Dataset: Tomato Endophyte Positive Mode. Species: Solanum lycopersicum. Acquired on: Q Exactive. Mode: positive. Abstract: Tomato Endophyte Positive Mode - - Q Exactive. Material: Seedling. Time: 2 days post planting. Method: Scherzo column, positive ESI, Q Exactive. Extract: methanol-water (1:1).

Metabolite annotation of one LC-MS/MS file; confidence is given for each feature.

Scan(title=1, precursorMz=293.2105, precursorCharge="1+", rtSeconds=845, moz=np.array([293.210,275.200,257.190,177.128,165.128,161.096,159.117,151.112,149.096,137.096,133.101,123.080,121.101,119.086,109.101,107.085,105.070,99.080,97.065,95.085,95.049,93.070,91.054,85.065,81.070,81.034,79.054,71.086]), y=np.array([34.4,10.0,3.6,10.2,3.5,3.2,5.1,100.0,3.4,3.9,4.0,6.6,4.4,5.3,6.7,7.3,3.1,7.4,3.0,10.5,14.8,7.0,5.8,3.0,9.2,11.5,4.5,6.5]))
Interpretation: Level 3: related to FA 18:3;O, with -H2 (-2.0157 Da). (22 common, 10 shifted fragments) Formula C18H28O3, [M+H]+. The link is tentative.
Fragment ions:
- 293.210 C18H29O3+ (precursor)
- 275.200 C18H27O2+ (loss of H2O)
- 257.190 C18H25O+ (loss of 2 H2O)
- 177.128 C12H17O+
- 165.128 C11H17O+
- 159.117 C12H15+
- 151.112 C10H15O+
- 149.096 C10H13O+
- 133.101 C10H13+
- 123.080 C8H11O+
- 121.101 C9H13+
- 119.086 C9H11+
- 109.101 C8H13+
- 107.085 C8H11+
- 105.070 C8H9+
- 99.080 C6H11O+
- 97.065 C6H9O+
- 95.085 C7H11+
- 95.049 C6H7O+
- 93.070 C7H9+
- 91.054 C7H7+
- 81.070 C6H9+
- 81.034 C5H5O+
- 79.054 C6H7+
- 71.086 C5H11+

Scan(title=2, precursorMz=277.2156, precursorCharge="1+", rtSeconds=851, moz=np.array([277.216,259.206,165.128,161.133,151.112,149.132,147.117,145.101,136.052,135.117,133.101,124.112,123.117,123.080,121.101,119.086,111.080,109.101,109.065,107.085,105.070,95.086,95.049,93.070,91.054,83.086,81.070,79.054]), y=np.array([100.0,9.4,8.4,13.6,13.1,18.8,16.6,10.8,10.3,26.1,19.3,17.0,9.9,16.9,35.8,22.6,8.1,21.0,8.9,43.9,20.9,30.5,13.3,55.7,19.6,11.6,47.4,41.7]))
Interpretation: Ion formula C18H29O2+; adduct and structure open. Estimated probability 1.00.
Fragment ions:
- 277.216 C18H29O2+ (precursor)
- 259.206 C18H27O+ (loss of H2O)
- 165.128 C11H17O+
- 161.133 C12H17+
- 151.112 C10H15O+
- 149.132 C11H17+
- 147.117 C11H15+
- 145.101 C11H13+
- 136.052 C8H8O2+•
- 135.117 C10H15+
- 133.101 C10H13+
- 123.117 C9H15+
- 123.080 C8H11O+
- 121.101 C9H13+
- 119.086 C9H11+
- 111.080 C7H11O+
- 109.101 C8H13+
- 109.065 C7H9O+
- 107.085 C8H11+
- 105.070 C8H9+
- 95.086 C7H11+
- 95.049 C6H7O+
- 93.070 C7H9+
- 91.054 C7H7+
- 83.086 C6H11+
- 81.070 C6H9+
- 79.054 C6H7+

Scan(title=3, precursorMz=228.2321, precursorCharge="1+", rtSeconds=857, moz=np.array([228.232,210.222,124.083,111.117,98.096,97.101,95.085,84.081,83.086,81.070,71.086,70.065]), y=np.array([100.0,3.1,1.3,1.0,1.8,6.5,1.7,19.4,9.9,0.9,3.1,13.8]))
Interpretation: Ion C14H30NO+, likely [M+H]+ of C14H29NO; structure open. Estimated probability 0.97.
Structure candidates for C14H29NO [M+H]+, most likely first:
- N-tetradecylidenehydroxylamine, CCCCCCCCCCCCCC=NO 0.15
- something else 0.85
Fragment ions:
- 228.232 C14H30NO+ (precursor)
- 210.222 C14H28N+ (loss of H2O)
- 111.117 C8H15+
- 98.096 C6H12N+
- 97.101 C7H13+
- 95.085 C7H11+
- 84.081 C5H10N+
- 83.086 C6H11+
- 81.070 C6H9+
- 71.086 C5H11+
- 70.065 C4H8N+

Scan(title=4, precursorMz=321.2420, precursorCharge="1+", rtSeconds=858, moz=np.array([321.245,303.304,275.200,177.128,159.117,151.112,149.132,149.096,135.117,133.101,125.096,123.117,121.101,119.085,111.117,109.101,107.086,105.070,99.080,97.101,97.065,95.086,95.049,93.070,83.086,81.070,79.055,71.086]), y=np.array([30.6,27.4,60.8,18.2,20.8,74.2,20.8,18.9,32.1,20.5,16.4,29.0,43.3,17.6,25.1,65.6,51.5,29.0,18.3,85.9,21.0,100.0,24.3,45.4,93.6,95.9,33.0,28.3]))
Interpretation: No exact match. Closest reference: FA 18:3;O2 ([M+H-H2O]+ 293.2111), shifted by +28.0313 (+C2H4). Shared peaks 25, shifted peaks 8. That gives C20H33O3+. Most simply C2H4 more (chain two carbons longer, or two methyls), position undetermined. The link is tentative.
Fragment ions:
- 321.245 C20H33O3+ (precursor)
- 275.200 C18H27O2+ (loss of C2H6O)
- 177.128 C12H17O+
- 159.117 C12H15+
- 151.112 C10H15O+
- 149.132 C11H17+
- 149.096 C10H13O+
- 135.117 C10H15+
- 133.101 C10H13+
- 125.096 C8H13O+
- 123.117 C9H15+
- 121.101 C9H13+
- 119.085 C9H11+
- 111.117 C8H15+
- 109.101 C8H13+
- 107.086 C8H11+
- 105.070 C8H9+
- 99.080 C6H11O+
- 97.101 C7H13+
- 97.065 C6H9O+
- 95.086 C7H11+
- 95.049 C6H7O+
- 93.070 C7H9+
- 83.086 C6H11+
- 81.070 C6H9+
- 79.055 C6H7+

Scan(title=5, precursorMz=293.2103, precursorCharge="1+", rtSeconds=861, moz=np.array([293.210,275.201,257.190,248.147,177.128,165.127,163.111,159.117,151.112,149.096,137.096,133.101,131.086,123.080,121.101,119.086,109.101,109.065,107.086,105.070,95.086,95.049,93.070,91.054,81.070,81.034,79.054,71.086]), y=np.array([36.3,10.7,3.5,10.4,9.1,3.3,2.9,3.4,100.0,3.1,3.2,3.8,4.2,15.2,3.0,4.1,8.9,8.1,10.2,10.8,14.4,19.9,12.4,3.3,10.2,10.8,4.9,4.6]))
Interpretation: Ion formula C18H29O3+; adduct and structure open. Estimated probability 1.00.
Fragment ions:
- 293.210 C18H29O3+ (precursor)
- 275.201 C18H27O2+ (loss of H2O)
- 177.128 C12H17O+
- 151.112 C10H15O+
- 131.086 C10H11+
- 123.080 C8H11O+
- 119.086 C9H11+
- 109.101 C8H13+
- 109.065 C7H9O+
- 107.086 C8H11+
- 105.070 C8H9+
- 95.086 C7H11+
- 95.049 C6H7O+
- 93.070 C7H9+
- 81.070 C6H9+
- 81.034 C5H5O+
- 79.054 C6H7+
- 71.086 C5H11+

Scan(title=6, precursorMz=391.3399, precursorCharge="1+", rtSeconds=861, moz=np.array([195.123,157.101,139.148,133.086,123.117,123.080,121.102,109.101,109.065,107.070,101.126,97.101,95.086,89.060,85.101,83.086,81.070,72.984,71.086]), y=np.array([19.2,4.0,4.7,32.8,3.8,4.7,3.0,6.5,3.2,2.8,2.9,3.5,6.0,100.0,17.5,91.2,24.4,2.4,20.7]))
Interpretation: Ion C22H47O5+, likely [M+H]+ of C22H46O5; structure open. Estimated probability 0.99.
Structure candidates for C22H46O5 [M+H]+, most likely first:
- 2-[2-[2-(2-tetradecoxyethoxy)ethoxy]ethoxy]ethanol, CCCCCCCCCCCCCCOCCOCCOCCOCCO 0.35
- something else 0.65
Fragment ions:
- 195.123 C8H19O5+
- 139.148 C10H19+
- 123.080 C8H11O+
- 109.101 C8H13+
- 95.086 C7H11+
- 85.101 C6H13+
- 83.086 C6H11+
- 81.070 C6H9+
- 71.086 C5H11+

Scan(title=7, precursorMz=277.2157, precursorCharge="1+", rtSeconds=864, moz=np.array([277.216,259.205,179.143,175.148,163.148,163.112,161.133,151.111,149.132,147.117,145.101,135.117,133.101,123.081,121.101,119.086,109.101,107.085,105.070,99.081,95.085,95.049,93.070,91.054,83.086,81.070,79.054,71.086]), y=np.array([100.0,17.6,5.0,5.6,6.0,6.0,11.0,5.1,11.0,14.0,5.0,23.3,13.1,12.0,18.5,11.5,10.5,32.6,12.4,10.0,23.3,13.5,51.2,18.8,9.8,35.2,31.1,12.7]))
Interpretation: Ion formula C18H29O2+; adduct and structure open. Estimated probability 1.00.
Fragment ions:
- 277.216 C18H29O2+ (precursor)
- 259.205 C18H27O+ (loss of H2O)
- 179.143 C12H19O+ (loss of C6H10O)
- 175.148 C13H19+
- 163.148 C12H19+
- 163.112 C11H15O+
- 161.133 C12H17+
- 151.111 C10H15O+
- 149.132 C11H17+
- 147.117 C11H15+
- 145.101 C11H13+
- 135.117 C10H15+
- 133.101 C10H13+
- 123.081 C8H11O+
- 121.101 C9H13+
- 119.086 C9H11+
- 109.101 C8H13+
- 107.085 C8H11+
- 105.070 C8H9+
- 99.081 C6H11O+
- 95.085 C7H11+
- 95.049 C6H7O+
- 93.070 C7H9+
- 91.054 C7H7+
- 83.086 C6H11+
- 81.070 C6H9+
- 79.054 C6H7+
- 71.086 C5H11+

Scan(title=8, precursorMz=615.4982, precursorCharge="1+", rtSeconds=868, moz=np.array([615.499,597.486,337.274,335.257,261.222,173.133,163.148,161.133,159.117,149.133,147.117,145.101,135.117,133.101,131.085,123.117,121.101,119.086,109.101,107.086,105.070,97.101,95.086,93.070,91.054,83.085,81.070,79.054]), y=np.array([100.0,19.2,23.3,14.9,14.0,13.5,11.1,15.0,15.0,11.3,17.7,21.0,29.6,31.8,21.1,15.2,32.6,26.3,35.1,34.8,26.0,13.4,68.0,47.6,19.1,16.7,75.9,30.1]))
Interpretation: Ion formula C39H67O5+; adduct and structure open. Likely class: Glycerolipids. Estimated probability 0.99.
Fragment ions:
- 615.499 C39H67O5+ (precursor)
- 597.486 C39H65O4+ (loss of H2O)
- 337.274 C21H37O3+
- 335.257 C21H35O3+
- 261.222 C18H29O+
- 173.133 C13H17+
- 163.148 C12H19+
- 161.133 C12H17+
- 159.117 C12H15+
- 149.133 C11H17+
- 147.117 C11H15+
- 145.101 C11H13+
- 135.117 C10H15+
- 133.101 C10H13+
- 131.085 C10H11+
- 123.117 C9H15+
- 121.101 C9H13+
- 119.086 C9H11+
- 109.101 C8H13+
- 107.086 C8H11+
- 105.070 C8H9+
- 97.101 C7H13+
- 95.086 C7H11+
- 93.070 C7H9+
- 91.054 C7H7+
- 83.085 C6H11+
- 81.070 C6H9+
- 79.054 C6H7+
